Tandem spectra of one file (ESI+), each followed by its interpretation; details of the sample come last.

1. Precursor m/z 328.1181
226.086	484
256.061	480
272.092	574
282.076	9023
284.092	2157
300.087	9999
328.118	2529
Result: Likely formula C18H17NO5 ([M+H]+, ion C18H18NO5+). It comes off at 158 s.
Peaks:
  226.086 = C14H12NO2+ loss of C4H6O3
  256.061 = C14H10NO4+ loss of C4H8O
  272.092 = C15H14NO4+ loss of C3H4O
  282.076 = C16H12NO4+ loss of C2H6O
  284.092 = C16H14NO4+ loss of C2H4O
  300.087 = C16H14NO5+ loss of C2H4
  328.118 = precursor

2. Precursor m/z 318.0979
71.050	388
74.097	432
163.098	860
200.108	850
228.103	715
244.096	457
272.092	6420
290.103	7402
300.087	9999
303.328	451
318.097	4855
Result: Composition C16H16NO6+; not identified further. It comes off at 159 s.
Peaks:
  200.108 = C13H14NO+ loss of C3H2O5
  228.103 = C14H14NO2+ loss of C2H2O4
  272.092 = C15H14NO4+ loss of CH2O2
  290.103 = C15H16NO5+ loss of CO
  300.087 = C16H14NO5+ loss of H2O
  318.097 = precursor

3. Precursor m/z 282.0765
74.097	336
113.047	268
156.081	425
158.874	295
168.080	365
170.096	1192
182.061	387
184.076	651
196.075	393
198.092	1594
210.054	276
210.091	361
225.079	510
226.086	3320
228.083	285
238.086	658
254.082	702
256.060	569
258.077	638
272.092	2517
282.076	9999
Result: Composition C16H12NO4+; not identified further. Another ion of the same compound would help confirm this. It comes off at 159 s.
Peaks:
  182.061 = C12H8NO+ loss of C4H4O3
  184.076 = C12H10NO+ loss of C4H2O3
  198.092 = C13H12NO+ loss of C3O3
  210.091 = C14H12NO+ loss of C2O3
  225.079 = C14H11NO2+•
  226.086 = C14H12NO2+ loss of C2O2
  238.086 = C15H12NO2+ loss of CO2
  254.082 = C15H12NO3+ loss of CO
  256.060 = C14H10NO4+ loss of C2H2
  282.076 = precursor

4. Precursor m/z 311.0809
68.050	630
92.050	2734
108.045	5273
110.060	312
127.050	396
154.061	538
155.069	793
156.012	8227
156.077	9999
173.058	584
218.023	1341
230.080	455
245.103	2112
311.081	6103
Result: [M+H]+, C12H14N4O4S, COc1cc(NS(=O)(=O)c2ccc(N)cc2)nc(OC)n1, Sulfadimethoxine [level 2] Could also be Sulfadoxine (COc1ncnc(NS(=O)(=O)c2ccc(N)cc2)c1OC). It comes off at 161 s.
Peaks:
  68.050 = C4H6N+
  92.050 = C6H6N+
  108.045 = C6H6NO+
  110.060 = C6H8NO+
  127.050 = C5H7N2O2+ loss of C7H8N2O2S
  154.061 = C6H8N3O2+ loss of C6H7NO2S
  156.012 = C6H6NO2S+ loss of C6H9N3O2
  156.077 = C6H10N3O2+ loss of C6H5NO2S
  218.023 = C6H8N3O4S+ loss of C6H7N
  245.103 = C12H13N4O2+ loss of H2O2S
  311.081 = precursor

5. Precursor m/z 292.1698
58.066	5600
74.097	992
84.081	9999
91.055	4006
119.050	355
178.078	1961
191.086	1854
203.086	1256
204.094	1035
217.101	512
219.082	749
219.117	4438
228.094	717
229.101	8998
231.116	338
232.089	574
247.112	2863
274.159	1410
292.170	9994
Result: Likely formula C20H21NO ([M+H]+, ion C20H22NO+). It comes off at 163 s.
Peaks:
  58.066 = C3H8N+
  74.097 = C4H12N+
  84.081 = C5H10N+
  91.055 = C7H7+
  178.078 = C14H10+•
  191.086 = C15H11+ loss of C5H11NO
  203.086 = C16H11+ loss of C4H11NO
  204.094 = C16H12+•
  217.101 = C17H13+ loss of C3H9NO
  219.082 = C16H11O+ loss of C4H11N
  219.117 = C17H15+ loss of C3H7NO
  229.101 = C18H13+ loss of C2H9NO
  247.112 = C18H15O+ loss of C2H7N
  274.159 = C20H20N+ loss of H2O
  292.170 = precursor
Chance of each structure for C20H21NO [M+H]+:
  CN(C)CCC=C1c2ccccc2C2OC2c2ccccc21: 0.24
  CN(C)CCC=C1c2ccccc2CC(=O)c2ccccc21 (in silico): 0.14
  none of these: 0.62

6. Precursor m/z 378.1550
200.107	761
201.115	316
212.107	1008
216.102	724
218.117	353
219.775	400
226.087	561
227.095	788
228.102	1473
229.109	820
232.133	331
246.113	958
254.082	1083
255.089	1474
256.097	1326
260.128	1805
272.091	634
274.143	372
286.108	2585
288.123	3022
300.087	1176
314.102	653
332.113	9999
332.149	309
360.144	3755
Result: Composition C19H24NO7+; not identified further. It comes off at 168 s.
Peaks:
  200.107 = C13H14NO+ loss of C6H10O6
  212.107 = C14H14NO+ loss of C5H10O6
  216.102 = C13H14NO2+ loss of C6H10O5
  226.087 = C14H12NO2+ loss of C5H12O5
  228.102 = C14H14NO2+ loss of C5H10O5
  246.113 = C14H16NO3+ loss of C5H8O4
  255.089 = C15H13NO3+•
  256.097 = C15H14NO3+ loss of C4H10O4
  260.128 = C15H18NO3+ loss of C4H6O4
  286.108 = C16H16NO4+ loss of C3H8O3
  288.123 = C16H18NO4+ loss of C3H6O3
  300.087 = C16H14NO5+ loss of C3H10O2
  332.113 = C17H18NO6+ loss of C2H6O
  360.144 = C19H22NO6+ loss of H2O

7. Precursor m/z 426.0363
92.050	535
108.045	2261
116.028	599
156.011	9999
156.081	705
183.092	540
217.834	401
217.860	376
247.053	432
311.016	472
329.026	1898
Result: Likely formula C15H15N5O4S3 ([M+H]+, ion C15H16N5O4S3+). Likely class: Benzene and substituted derivatives. It comes off at 168 s.
Peaks:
  92.050 = C6H6N+
  108.045 = C6H6NO+
  116.028 = C3H6N3S+
  156.011 = C6H6NO2S+
  156.081 = C11H10N+
  247.053 = C12H11N2O2S+ loss of C3H5N3O2S2
  311.016 = C12H11N2O4S2+ loss of C3H5N3S
  329.026 = C10H11N5O4S2+•
Chance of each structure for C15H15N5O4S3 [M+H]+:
  Cc1nnc(NS(=O)(=O)c2ccc(NS(=O)(=O)c3ccc(N)cc3)cc2)s1 (in silico): 0.22
  none of these: 0.78

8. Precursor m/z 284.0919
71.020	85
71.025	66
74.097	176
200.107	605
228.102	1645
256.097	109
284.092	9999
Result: Best ion formula, uncertain: C16H14NO4+. It comes off at 181 s.
Peaks:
  200.107 = C13H14NO+ loss of C3O3
  228.102 = C14H14NO2+ loss of C2O2
  256.097 = C15H14NO3+ loss of CO
  284.092 = precursor

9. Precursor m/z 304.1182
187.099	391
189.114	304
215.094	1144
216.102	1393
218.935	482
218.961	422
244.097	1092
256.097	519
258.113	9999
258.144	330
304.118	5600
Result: Likely formula C16H17NO5 ([M+H]+, ion C16H18NO5+). It comes off at 186 s.
Peaks:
  215.094 = C13H13NO2+•
  216.102 = C13H14NO2+ loss of C3H4O3
  244.097 = C14H14NO3+ loss of C2H4O2
  256.097 = C15H14NO3+ loss of CH4O2
  258.113 = C15H16NO3+ loss of CH2O2
  304.118 = precursor

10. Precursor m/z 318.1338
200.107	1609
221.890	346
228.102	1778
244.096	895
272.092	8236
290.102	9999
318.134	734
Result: Likely formula C17H19NO5 ([M+H]+, ion C17H20NO5+). It comes off at 189 s.
Peaks:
  200.107 = C13H14NO+ loss of C4H6O4
  228.102 = C14H14NO2+ loss of C3H6O3
  272.092 = C15H14NO4+ loss of C2H6O
  290.102 = C15H16NO5+ loss of C2H4
  318.134 = precursor

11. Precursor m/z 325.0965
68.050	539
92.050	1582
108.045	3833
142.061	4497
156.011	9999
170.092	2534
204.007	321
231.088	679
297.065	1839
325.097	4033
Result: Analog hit: sulfacytine | CCn1ccc(NS(=O)(=O)c2ccc(N)cc2)nc1=O | [M+H]+ | delta +30.0106 | +CH2O. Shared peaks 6, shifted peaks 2. Formula C13H16N4O4S, [M+H]+. Treat the relationship as a lead only. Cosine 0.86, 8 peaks. It comes off at 190 s.
Peaks:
  68.050 = C4H6N+
  92.050 = C6H6N+
  108.045 = C6H6NO+
  142.061 = C5H8N3O2+ loss of C8H9NO2S
  156.011 = C6H6NO2S+ loss of C7H11N3O2
  170.092 = C7H12N3O2+ loss of C6H5NO2S
  325.097 = precursor

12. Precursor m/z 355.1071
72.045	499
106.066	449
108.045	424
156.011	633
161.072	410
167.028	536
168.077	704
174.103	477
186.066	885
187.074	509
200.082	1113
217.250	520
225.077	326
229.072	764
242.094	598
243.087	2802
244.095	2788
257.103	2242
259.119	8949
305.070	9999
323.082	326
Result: Likely formula C14H18N4O5S ([M+H]+, ion C14H19N4O5S+). It comes off at 190 s.
Peaks:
  72.045 = C3H6NO+
  106.066 = C7H8N+
  108.045 = C6H6NO+
  156.011 = C6H6NO2S+ loss of C8H13N3O3
  161.072 = C9H9N2O+ loss of C5H10N2O4S
  167.028 = C7H7N2OS+ loss of C7H12N2O4
  168.077 = C7H10N3O2+ loss of C7H9NO3S
  174.103 = C10H12N3+ loss of C4H7NO5S
  186.066 = C10H8N3O+ loss of C4H11NO4S
  200.082 = C11H10N3O+ loss of C3H9NO4S
  229.072 = C11H9N4O2+ loss of C3H10O3S
  243.087 = C12H11N4O2+ loss of C2H8O3S
  244.095 = C12H12N4O2+•
  257.103 = C13H13N4O2+ loss of CH6O3S
  259.119 = C13H15N4O2+ loss of CH4O3S
  305.070 = C13H13N4O3S+ loss of CH6O2

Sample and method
This injection: run type: pooled QC
Dataset: ChemProp2-Xenobiotic Metabolism
